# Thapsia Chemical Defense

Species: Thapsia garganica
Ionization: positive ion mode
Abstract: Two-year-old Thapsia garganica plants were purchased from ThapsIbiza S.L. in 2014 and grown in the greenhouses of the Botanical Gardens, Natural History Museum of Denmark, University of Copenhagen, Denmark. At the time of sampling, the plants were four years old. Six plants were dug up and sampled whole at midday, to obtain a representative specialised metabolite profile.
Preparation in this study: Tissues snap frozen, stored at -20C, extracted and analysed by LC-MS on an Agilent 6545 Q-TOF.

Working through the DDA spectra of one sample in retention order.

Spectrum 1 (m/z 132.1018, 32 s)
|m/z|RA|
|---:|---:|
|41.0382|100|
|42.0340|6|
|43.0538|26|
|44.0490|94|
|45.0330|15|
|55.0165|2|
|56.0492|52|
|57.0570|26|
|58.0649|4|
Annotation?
C6H14NO2+; most likely C6H13NO2 as [M+H]+. No structure assigned. Likely class: Carboxylic acids and derivatives. Estimated probability 1.00.
Peak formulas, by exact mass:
  56.0492: C3H6N+ loss of C3H8O2
  45.0330: C2H5O+ loss of C4H9NO
  44.0490: C2H6N+ loss of C4H8O2
  43.0538: C3H7+ loss of C3H7NO2
  42.0340: C2H4N+ loss of C4H10O2
  41.0382: C3H5+ loss of C3H9NO2
Ranked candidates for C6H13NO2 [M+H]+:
  0.40 Leucine, CC(C)CC(N)C(=O)O
  0.20 Isoleucine, CCC(C)C(N)C(=O)O
  0.40 something else

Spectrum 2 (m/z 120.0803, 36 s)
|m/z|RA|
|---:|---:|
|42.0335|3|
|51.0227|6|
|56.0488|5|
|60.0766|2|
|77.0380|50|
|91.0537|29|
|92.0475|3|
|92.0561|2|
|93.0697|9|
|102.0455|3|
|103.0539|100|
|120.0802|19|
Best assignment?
Ion formula C8H10N+; adduct and structure open. Estimated probability 1.00.
Peak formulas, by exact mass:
  120.0802: precursor
  103.0539: C8H7+ loss of NH3
  93.0697: C7H9+ loss of HCN
  91.0537: C7H7+ loss of CH3N
  77.0380: C6H5+ loss of C2H5N
  56.0488: C3H6N+ loss of C5H4
  51.0227: C4H3+ loss of C4H7N

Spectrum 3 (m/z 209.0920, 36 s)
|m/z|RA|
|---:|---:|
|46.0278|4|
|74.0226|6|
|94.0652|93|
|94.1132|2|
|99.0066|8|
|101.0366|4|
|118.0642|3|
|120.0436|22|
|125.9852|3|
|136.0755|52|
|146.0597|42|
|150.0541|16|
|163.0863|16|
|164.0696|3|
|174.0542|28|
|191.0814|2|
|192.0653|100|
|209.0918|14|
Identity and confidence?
[M+H]+, C10H12N2O3, Nc1ccccc1C(=O)CC(N)C(=O)O, Kynurenine [level 2]. Belongs to Organooxygen compounds.
Peak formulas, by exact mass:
  209.0918: precursor
  192.0653: C10H10NO3+ loss of NH3
  191.0814: C10H11N2O2+ loss of H2O
  174.0542: C10H8NO2+ loss of H2O + NH3
  164.0696: C9H10NO2+ loss of CH3NO
  163.0863: C9H11N2O+ loss of CH2O2
  150.0541: C8H8NO2+ loss of C2H5NO
  146.0597: C9H8NO+ loss of CH5NO2
  136.0755: C8H10NO+ (*CC(=O)c1ccccc1N)
  120.0436: C7H6NO+ (*C(=O)c1ccccc1N)
  118.0642: C8H8N+ loss of C2H5NO3
  99.0066: C4H3O3+
  94.0652: C6H8N+ (*c1ccccc1N)
  74.0226: C2H4NO2+
  46.0278: CH4NO+

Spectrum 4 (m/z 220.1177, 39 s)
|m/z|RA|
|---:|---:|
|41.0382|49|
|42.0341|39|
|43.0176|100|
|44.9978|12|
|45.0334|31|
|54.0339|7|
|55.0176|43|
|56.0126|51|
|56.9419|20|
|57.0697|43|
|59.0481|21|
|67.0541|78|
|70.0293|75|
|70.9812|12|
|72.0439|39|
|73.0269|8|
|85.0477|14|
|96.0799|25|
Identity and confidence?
Tentative: pantothenic acid (C9H17NO5, [M+H]+), C(=O)(O)CCNC(=O)C(O)C(C)(C)CO, or a close isomer. (Organic oxygen compounds / Organooxygen compounds).
Peak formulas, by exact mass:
  96.0799: C6H10N+
  72.0439: C3H6NO+
  70.0293: C3H4NO+
  67.0541: C5H7+
  59.0481: C3H7O+
  57.0697: C4H9+
  56.0126: C2H2NO+
  55.0176: C3H3O+
  45.0334: C2H5O+
  43.0176: C2H3O+
  42.0341: C2H4N+
  41.0382: C3H5+

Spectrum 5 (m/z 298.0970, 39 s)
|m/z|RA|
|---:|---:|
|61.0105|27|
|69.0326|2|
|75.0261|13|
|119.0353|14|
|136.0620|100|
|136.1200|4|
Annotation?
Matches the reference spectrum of 5'-methylthioadenosine. Formula C11H15N5O3S, ion [M+H]+, structure CSCC1OC(n2cnc3c(N)ncnc32)C(O)C1O. Class: Nucleosides, nucleotides, and analogues / 5-deoxyribonucleosides.
Peak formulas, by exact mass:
  136.0620: C5H6N5+ protonated adenine
  119.0353: C5H3N4+
  75.0261: C3H7S+
  69.0326: C4H5O+
  61.0105: C2H5S+

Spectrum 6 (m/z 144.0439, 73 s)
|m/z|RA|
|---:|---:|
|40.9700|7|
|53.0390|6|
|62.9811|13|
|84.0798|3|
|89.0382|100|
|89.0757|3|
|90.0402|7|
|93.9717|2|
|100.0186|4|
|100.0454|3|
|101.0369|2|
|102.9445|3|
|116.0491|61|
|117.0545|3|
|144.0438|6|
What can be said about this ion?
Ion formula C9H6NO+; adduct and structure open. May be an in-source fragment. Estimated probability 1.00.
Peak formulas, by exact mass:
  144.0438: precursor
  116.0491: C8H6N+ loss of CO
  89.0382: C7H5+ loss of C2HNO

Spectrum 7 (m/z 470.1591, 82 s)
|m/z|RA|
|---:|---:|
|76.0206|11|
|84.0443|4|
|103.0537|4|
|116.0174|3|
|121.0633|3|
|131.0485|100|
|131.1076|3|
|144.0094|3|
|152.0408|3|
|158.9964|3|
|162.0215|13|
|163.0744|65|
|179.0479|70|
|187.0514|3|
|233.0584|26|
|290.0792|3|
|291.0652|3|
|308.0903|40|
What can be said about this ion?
C20H28N3O8S+; most likely C20H27N3O8S as [M+H]+. No structure assigned. Likely class: Carboxylic acids and derivatives. Estimated probability 0.97.
Peak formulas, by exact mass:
  163.0744: C10H11O2+
  162.0215: C5H8NO3S+
  131.0485: C9H7O+
  84.0443: C4H6NO+
  76.0206: C2H6NS+
Ranked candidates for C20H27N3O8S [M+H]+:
  0.23 COc1cc(C=CCSCC(NC(=O)CCC(N)C(=O)O)C(=O)NCC(=O)O)ccc1O
  0.05 COc1cc(C=CCNC(CCC(=O)NC(CS)C(=O)NCC(=O)O)C(=O)O)ccc1O (in silico)
  0.72 something else

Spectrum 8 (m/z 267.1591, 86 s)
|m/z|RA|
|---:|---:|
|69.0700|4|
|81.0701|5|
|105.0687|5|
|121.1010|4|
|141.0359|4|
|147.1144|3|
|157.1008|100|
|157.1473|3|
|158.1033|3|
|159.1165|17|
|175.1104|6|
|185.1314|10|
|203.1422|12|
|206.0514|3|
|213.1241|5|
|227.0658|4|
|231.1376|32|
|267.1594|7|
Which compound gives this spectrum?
C15H23O4+; most likely C15H22O4 as [M+H]+. No structure assigned. Estimated probability 0.92.
Peak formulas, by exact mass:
  267.1594: precursor
  231.1376: C15H19O2+ loss of 2 H2O
  203.1422: C14H19O+ loss of CH2O2 + H2O
  185.1314: C14H17+ loss of CH6O4
  175.1104: C12H15O+ loss of C3H8O3
  159.1165: C12H15+
  157.1008: C12H13+
  121.1010: C9H13+
  105.0687: C8H9+
  81.0701: C6H9+
  69.0700: C5H9+

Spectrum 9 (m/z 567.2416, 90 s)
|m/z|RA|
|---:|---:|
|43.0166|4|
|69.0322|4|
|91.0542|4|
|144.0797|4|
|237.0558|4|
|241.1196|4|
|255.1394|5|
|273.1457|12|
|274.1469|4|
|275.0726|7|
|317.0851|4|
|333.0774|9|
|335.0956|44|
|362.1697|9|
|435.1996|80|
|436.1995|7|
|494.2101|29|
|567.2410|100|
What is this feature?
C26H40NaO12+; most likely C26H40O12 as [M+Na]+. No structure assigned. Estimated probability 0.95.
Peak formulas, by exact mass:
  567.2410: precursor
  494.2101: C23H35NaO10+•
  333.0774: C11H18NaO10+
  275.0726: C9H16NaO8+
  273.1457: C15H22NaO3+
  241.1196: C14H18NaO2+
  91.0542: C7H7+

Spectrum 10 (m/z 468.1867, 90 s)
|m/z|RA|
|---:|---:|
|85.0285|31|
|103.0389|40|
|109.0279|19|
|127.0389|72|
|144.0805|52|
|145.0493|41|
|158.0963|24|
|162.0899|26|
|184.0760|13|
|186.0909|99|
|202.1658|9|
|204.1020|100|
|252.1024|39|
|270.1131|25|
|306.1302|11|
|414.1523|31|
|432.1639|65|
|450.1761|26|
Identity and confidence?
Ion formula C22H30NO10+; adduct and structure open. Estimated probability 1.00.
Peak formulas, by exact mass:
  450.1761: C22H28NO9+ loss of H2O
  432.1639: C22H26NO8+ loss of 2 H2O
  414.1523: C22H24NO7+ loss of 3 H2O
  270.1131: C16H16NO3+
  252.1024: C16H14NO2+
  204.1020: C12H14NO2+
  186.0909: C12H12NO+
  184.0760: C12H10NO+
  158.0963: C11H12N+
  145.0493: C6H9O4+
  144.0805: C10H10N+
  127.0389: C6H7O3+
  109.0279: C6H5O2+
  103.0389: C4H7O3+
  85.0285: C4H5O2+

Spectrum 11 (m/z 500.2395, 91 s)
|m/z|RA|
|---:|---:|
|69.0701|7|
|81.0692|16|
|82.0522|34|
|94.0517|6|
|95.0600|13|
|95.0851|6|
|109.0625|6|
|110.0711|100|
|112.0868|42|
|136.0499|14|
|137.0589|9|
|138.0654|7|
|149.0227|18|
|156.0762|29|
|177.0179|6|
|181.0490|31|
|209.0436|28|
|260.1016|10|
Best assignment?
Ion formula C26H34N3O7+; adduct and structure open. Likely class: Carboxylic acids and derivatives. Estimated probability 0.92.
Peak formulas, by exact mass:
  260.1016: C13H14N3O3+
  209.0436: C10H9O5+
  181.0490: C9H9O4+
  177.0179: C9H5O4+
  156.0762: C6H10N3O2+
  149.0227: C8H5O3+
  138.0654: C6H8N3O+
  137.0589: C8H9O2+
  136.0499: C6H6N3O+
  112.0868: C5H10N3+
  110.0711: C5H8N3+
  95.0851: C7H11+
  95.0600: C5H7N2+
  81.0692: C6H9+
  69.0701: C5H9+

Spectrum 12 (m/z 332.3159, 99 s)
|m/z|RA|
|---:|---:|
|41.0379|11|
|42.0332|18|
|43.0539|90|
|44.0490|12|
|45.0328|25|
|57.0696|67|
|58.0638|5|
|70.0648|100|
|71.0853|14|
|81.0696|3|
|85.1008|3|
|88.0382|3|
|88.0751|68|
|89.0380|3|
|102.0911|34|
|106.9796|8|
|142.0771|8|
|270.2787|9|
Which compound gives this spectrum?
Ion formula C19H42NO3+; adduct and structure open. Likely class: Organonitrogen compounds. Estimated probability 1.00.
Peak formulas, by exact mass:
  270.2787: C17H36NO+ loss of C2H6O2
  102.0911: C5H12NO+
  88.0751: C4H10NO+
  71.0853: C5H11+
  70.0648: C4H8N+
  57.0696: C4H9+
  45.0328: C2H5O+
  44.0490: C2H6N+
  43.0539: C3H7+
  42.0332: C2H4N+
  41.0379: C3H5+
Ranked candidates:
  0.30 tris(2-hydroxyethyl)-tridecylazanium, CCCCCCCCCCCCC[N+](CCO)(CCO)CCO as [M]+
  0.08 2-[3-dodecoxypropyl(2-hydroxyethyl)amino]ethanol, CCCCCCCCCCCCOCCCN(CCO)CCO as [M+H]+
  0.62 something else

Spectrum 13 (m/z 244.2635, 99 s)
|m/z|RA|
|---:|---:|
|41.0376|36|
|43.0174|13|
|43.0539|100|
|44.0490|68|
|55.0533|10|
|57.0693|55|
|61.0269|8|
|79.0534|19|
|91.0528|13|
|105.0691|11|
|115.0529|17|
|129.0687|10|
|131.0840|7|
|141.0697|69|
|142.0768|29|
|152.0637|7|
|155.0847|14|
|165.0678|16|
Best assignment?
C15H34NO+; most likely C15H33NO as [M+H]+. No structure assigned. Estimated probability 0.97.
Peak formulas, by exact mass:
  57.0693: C4H9+
  55.0533: C4H7+
  44.0490: C2H6N+
  43.0539: C3H7+
  43.0174: C2H3O+
  41.0376: C3H5+

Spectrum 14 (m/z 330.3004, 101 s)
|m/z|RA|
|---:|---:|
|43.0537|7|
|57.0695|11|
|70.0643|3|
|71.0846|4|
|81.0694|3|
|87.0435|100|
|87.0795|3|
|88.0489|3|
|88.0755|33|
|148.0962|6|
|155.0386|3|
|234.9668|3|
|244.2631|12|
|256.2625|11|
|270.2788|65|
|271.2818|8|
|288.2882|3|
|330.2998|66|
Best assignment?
Ion formula C19H40NO3+; adduct and structure open. Estimated probability 0.98.
Peak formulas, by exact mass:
  330.2998: precursor
  270.2788: C17H36NO+ loss of C2H4O2
  256.2625: C16H34NO+ loss of C3H6O2
  244.2631: C15H34NO+ loss of C4H6O2
  148.0962: C6H14NO3+
  88.0755: C4H10NO+
  87.0435: C4H7O2+
  57.0695: C4H9+
  43.0537: C3H7+
Ranked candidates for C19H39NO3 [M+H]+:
  0.14 CCCCCCCCCCCCCN(CCO)CCOC(C)=O (in silico)
  0.86 something else

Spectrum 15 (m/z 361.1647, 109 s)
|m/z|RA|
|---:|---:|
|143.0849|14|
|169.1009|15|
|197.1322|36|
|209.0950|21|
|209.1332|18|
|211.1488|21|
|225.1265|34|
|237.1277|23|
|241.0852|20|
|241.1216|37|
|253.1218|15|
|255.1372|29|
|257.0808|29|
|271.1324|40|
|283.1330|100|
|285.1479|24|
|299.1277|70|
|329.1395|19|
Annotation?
C20H25O6+; most likely C20H24O6 as [M+H]+. No structure assigned. Estimated probability 0.95.
Peak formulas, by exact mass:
  299.1277: C18H19O4+ loss of C2H6O2
  285.1479: C18H21O3+ loss of C2H4O3
  283.1330: C18H19O3+ loss of C2H6O3
  271.1324: C17H19O3+ loss of C3H6O3
  257.0808: C15H13O4+
  255.1372: C17H19O2+
  253.1218: C17H17O2+
  241.1216: C16H17O2+
  241.0852: C15H13O3+
  237.1277: C17H17O+
  225.1265: C16H17O+
  209.0950: C15H13O+
  197.1322: C15H17+
  169.1009: C13H13+
  143.0849: C11H11+

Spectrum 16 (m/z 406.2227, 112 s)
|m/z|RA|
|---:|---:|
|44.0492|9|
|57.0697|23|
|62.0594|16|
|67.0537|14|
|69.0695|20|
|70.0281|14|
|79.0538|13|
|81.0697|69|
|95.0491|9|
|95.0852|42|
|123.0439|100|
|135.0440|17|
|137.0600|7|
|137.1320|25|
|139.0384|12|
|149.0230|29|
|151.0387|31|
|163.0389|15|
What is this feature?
C22H32NO6+; most likely C22H31NO6 as [M+H]+. No structure assigned. Likely class: Prenol lipids. Estimated probability 0.94.
Peak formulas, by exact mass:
  163.0389: C9H7O3+
  151.0387: C8H7O3+
  149.0230: C8H5O3+
  139.0384: C7H7O3+
  137.1320: C10H17+
  137.0600: C8H9O2+
  135.0440: C8H7O2+
  123.0439: C7H7O2+
  95.0852: C7H11+
  95.0491: C6H7O+
  81.0697: C6H9+
  79.0538: C6H7+
  70.0281: C3H4NO+
  69.0695: C5H9+
  67.0537: C5H7+
  62.0594: C2H8NO+
  57.0697: C4H9+
  44.0492: C2H6N+

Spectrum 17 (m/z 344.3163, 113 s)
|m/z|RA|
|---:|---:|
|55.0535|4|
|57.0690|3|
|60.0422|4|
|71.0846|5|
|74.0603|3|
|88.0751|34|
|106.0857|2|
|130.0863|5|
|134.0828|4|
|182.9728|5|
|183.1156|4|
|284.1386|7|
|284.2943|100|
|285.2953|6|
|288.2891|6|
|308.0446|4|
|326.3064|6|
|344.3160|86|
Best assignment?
C20H42NO3+; most likely C20H41NO3 as [M+H]+. No structure assigned. Estimated probability 0.88.
Peak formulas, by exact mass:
  344.3160: precursor
  288.2891: C17H38NO2+ loss of C3H4O
  284.2943: C18H38NO+ loss of C2H4O2
  130.0863: C6H12NO2+
  88.0751: C4H10NO+
  71.0846: C5H11+

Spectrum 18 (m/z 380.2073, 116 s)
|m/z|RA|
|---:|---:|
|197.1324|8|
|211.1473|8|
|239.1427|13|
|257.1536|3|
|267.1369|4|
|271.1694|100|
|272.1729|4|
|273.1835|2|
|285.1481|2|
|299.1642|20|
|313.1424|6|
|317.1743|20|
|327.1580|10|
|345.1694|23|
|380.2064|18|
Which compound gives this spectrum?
Best ion formula, uncertain: C20H30NO6+. Estimated probability 0.70.
Peak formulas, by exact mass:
  380.2064: precursor
  345.1694: C20H25O5+ loss of H2O + NH3
  327.1580: C20H23O4+ loss of 2 H2O + NH3
  317.1743: C19H25O4+ loss of CH5NO2
  313.1424: C19H21O4+ loss of CH9NO2
  299.1642: C19H23O3+ loss of CH7NO3
  271.1694: C18H23O2+
  239.1427: C17H19O+
  211.1473: C16H19+
  197.1324: C15H17+

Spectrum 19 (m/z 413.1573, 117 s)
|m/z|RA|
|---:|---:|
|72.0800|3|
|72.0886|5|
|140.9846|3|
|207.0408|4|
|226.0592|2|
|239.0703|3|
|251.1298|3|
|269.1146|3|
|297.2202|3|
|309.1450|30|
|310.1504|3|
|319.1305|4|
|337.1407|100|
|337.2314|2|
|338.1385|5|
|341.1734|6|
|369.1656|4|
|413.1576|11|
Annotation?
C21H26NaO7+; most likely C21H26O7 as [M+Na]+. No structure assigned. Estimated probability 0.92.
Peak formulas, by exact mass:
  413.1576: precursor
  337.1407: C19H22NaO4+ loss of C2H4O3
  309.1450: C18H22NaO3+

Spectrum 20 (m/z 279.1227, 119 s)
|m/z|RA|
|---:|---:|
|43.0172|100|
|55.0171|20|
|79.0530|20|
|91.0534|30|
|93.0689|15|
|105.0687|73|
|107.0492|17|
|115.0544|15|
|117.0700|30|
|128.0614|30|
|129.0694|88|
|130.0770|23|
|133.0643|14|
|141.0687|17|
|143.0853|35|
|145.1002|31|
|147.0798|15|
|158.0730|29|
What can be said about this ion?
C15H19O5+; most likely C15H18O5 as [M+H]+. No structure assigned. Estimated probability 0.98.
Peak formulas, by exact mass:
  158.0730: C11H10O+•
  147.0798: C10H11O+
  145.1002: C11H13+
  143.0853: C11H11+
  141.0687: C11H9+
  133.0643: C9H9O+
  130.0770: C10H10+•
  129.0694: C10H9+
  128.0614: C10H8+•
  117.0700: C9H9+
  115.0544: C9H7+
  107.0492: C7H7O+
  105.0687: C8H9+
  93.0689: C7H9+
  91.0534: C7H7+
  55.0171: C3H3O+
  43.0172: C2H3O+

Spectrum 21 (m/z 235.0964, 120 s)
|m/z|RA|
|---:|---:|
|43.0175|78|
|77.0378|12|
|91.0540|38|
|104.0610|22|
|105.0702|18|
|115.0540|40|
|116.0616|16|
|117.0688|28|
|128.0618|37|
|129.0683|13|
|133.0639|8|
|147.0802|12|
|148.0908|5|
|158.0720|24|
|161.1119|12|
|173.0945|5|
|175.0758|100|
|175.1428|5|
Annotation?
Ion formula C13H15O4+; adduct and structure open. Estimated probability 1.00.
Peak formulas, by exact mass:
  175.0758: C11H11O2+ loss of C2H4O2
  158.0720: C11H10O+•
  147.0802: C10H11O+ loss of C3H4O3
  133.0639: C9H9O+
  128.0618: C10H8+•
  117.0688: C9H9+
  116.0616: C9H8+•
  115.0540: C9H7+
  105.0702: C8H9+
  104.0610: C8H8+•
  91.0540: C7H7+
  77.0378: C6H5+
  43.0175: C2H3O+

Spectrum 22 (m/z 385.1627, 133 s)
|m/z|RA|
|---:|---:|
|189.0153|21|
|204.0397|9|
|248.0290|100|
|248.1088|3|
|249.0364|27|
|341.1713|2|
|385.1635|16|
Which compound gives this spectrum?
C20H26NaO6+; most likely C20H26O6 as [M+Na]+. No structure assigned. Estimated probability 0.97.
Peak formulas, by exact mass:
  385.1635: precursor
  249.0364: C10H10NaO6+
  248.0290: C10H9NaO6+•
  189.0153: C8H6NaO4+

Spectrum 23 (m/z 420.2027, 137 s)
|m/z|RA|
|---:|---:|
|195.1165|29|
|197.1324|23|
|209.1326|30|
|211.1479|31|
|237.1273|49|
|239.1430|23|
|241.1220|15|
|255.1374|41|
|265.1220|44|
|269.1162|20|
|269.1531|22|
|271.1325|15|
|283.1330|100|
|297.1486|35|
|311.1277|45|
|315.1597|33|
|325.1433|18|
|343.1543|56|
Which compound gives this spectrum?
C22H30NO7+; most likely C22H26O7 as [M+NH4]+. No structure assigned. Estimated probability 0.96.
Peak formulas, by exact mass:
  343.1543: C20H23O5+ loss of C2H7NO2
  325.1433: C20H21O4+ loss of C2H9NO3
  315.1597: C19H23O4+
  311.1277: C19H19O4+
  297.1486: C19H21O3+
  283.1330: C18H19O3+
  271.1325: C17H19O3+
  269.1531: C18H21O2+
  269.1162: C17H17O3+
  255.1374: C17H19O2+
  241.1220: C16H17O2+
  239.1430: C17H19O+
  237.1273: C17H17O+
  211.1479: C16H19+
  209.1326: C16H17+
  197.1324: C15H17+
  195.1165: C15H15+
Ranked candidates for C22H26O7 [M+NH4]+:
  0.08 C=C1CC23CC1CCC2C12OC(=O)C(C)(C4OC4C1OC(C)=O)C2C3C(=O)OC
  0.07 C=CC1(C)CCC2C(C)(COC(C)=O)C3C=C4C=C(OC)OC(=O)C1C42OC3=O
  0.85 something else

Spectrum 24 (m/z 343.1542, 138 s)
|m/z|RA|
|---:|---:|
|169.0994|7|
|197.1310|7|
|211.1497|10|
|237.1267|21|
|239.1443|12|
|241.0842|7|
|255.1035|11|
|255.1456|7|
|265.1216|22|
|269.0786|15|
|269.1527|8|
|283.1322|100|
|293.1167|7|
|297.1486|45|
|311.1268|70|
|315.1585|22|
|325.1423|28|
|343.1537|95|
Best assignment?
Ion formula C20H23O5+; adduct and structure open. May be an in-source fragment. Estimated probability 1.00.
Peak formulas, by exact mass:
  343.1537: precursor
  325.1423: C20H21O4+ loss of H2O
  315.1585: C19H23O4+ loss of CO
  311.1268: C19H19O4+ loss of CH4O
  297.1486: C19H21O3+ loss of CH2O2
  293.1167: C19H17O3+ loss of CH6O2
  283.1322: C18H19O3+ loss of C2H4O2
  269.1527: C18H21O2+ loss of C2H2O3
  265.1216: C18H17O2+ loss of C2H6O3
  241.0842: C15H13O3+
  237.1267: C17H17O+
  197.1310: C15H17+

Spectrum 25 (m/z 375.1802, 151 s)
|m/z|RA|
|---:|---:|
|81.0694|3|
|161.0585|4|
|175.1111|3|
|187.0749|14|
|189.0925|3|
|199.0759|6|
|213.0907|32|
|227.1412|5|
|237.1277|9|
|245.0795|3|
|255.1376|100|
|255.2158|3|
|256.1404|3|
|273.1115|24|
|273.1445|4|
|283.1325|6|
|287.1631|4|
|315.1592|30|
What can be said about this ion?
C21H27O6+; most likely C21H26O6 as [M+H]+. No structure assigned. Estimated probability 0.97.
Peak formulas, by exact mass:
  315.1592: C19H23O4+ loss of C2H4O2
  283.1325: C18H19O3+ loss of C3H8O3
  273.1115: C16H17O4+
  255.1376: C17H19O2+
  237.1277: C17H17O+
  213.0907: C14H13O2+
  199.0759: C13H11O2+
  187.0749: C12H11O2+
  161.0585: C10H9O2+

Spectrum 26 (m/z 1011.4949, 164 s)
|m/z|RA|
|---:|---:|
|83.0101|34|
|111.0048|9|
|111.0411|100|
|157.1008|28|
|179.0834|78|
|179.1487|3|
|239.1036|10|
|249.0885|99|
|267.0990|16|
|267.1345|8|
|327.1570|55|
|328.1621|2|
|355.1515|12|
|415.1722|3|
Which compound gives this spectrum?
No annotation.

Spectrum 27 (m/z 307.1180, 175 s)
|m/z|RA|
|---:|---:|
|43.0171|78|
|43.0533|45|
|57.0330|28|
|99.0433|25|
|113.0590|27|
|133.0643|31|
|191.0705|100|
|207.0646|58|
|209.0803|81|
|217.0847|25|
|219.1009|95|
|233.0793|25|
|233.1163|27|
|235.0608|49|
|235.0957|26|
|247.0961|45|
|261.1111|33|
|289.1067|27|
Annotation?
Ion formula C16H19O6+; adduct and structure open. Estimated probability 0.93.
Peak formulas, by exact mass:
  289.1067: C16H17O5+ loss of H2O
  261.1111: C15H17O4+ loss of CH2O2
  247.0961: C14H15O4+ loss of C2H4O2
  235.0957: C13H15O4+ loss of C3H4O2
  233.1163: C14H17O3+ loss of C2H2O3
  233.0793: C13H13O4+ loss of C3H6O2
  219.1009: C13H15O3+ loss of C3H4O3
  217.0847: C13H13O3+ loss of C3H6O3
  209.0803: C11H13O4+ loss of C5H6O2
  207.0646: C11H11O4+
  191.0705: C11H11O3+
  133.0643: C9H9O+
  113.0590: C6H9O2+
  99.0433: C5H7O2+
  57.0330: C3H5O+
  43.0533: C3H7+
  43.0171: C2H3O+

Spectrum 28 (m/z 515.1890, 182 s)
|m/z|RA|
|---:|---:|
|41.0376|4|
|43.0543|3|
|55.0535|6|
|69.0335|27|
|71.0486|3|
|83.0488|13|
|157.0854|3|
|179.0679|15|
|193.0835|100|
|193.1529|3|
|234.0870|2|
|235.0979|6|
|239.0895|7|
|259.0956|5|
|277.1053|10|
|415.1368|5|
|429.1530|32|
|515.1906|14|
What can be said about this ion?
C25H32NaO10+; most likely C25H32O10 as [M+Na]+. No structure assigned. Estimated probability 0.95.
Peak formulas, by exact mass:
  515.1906: precursor
  259.0956: C15H15O4+
  239.0895: C10H16NaO5+
  193.0835: C9H14NaO3+
  179.0679: C8H12NaO3+
  83.0488: C5H7O+
  69.0335: C4H5O+
  55.0535: C4H7+

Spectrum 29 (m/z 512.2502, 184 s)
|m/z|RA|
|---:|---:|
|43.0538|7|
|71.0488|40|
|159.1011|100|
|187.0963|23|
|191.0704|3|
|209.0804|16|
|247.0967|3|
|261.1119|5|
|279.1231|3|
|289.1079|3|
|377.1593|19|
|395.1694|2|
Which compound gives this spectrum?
C25H38NO10+; most likely C25H34O10 as [M+NH4]+. No structure assigned. Likely class: Benzodioxoles. Estimated probability 0.96.
Peak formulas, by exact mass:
  377.1593: C20H25O7+
  261.1119: C15H17O4+
  209.0804: C11H13O4+
  187.0963: C9H15O4+
  159.1011: C8H15O3+
  71.0488: C4H7O+
  43.0538: C3H7+
Ranked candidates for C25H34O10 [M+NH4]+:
  0.14 CC=C(C)C(=O)OC(c1cc(OC)c2c(c1)OCO2)C(C)OC(=O)C(C)(O)C(C)OC(=O)CCC
  0.86 something else
